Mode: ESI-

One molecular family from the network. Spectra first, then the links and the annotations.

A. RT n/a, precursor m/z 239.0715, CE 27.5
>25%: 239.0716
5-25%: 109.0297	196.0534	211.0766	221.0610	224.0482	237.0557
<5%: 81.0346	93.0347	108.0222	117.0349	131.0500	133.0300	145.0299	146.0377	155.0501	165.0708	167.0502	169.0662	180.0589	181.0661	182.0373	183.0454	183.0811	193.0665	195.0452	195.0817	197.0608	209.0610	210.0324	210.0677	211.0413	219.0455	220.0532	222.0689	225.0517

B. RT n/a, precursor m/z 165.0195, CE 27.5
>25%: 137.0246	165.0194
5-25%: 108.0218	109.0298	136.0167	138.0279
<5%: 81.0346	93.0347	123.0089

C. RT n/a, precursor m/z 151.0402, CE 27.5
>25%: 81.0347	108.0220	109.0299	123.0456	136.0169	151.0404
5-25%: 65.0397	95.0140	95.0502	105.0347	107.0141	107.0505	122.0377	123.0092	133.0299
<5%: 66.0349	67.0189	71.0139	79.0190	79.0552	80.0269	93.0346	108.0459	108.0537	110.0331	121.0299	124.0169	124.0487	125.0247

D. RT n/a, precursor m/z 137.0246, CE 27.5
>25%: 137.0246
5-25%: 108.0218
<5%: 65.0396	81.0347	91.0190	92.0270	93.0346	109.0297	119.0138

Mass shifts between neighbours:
C vs D: delta m/z 14.0156, +CH2
B vs C: delta m/z 13.9793, +O -H2
A vs C: delta m/z 88.0313, +C7H4

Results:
D: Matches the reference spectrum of 3,4-Dihydroxybenzaldehyde. Formula C7H6O3, ion [M-H]-, structure O=Cc1ccc(O)c(O)c1. (Organooxygen compounds)
C: Level 3: related to the [M-H]- ion of Osmundacetone, CC(=O)C=Cc1ccc(O)c(O)c1, with -C2H2 (-26.0157 Da). (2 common, 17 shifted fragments) So [M-H]- of C8H8O3. Treat the relationship as a lead only.
B: Likely formula C8H6O4 ([M-H]-, ion C8H5O4-). (p = 0.97)
A: Ion formula C15H11O3-; adduct and structure open.
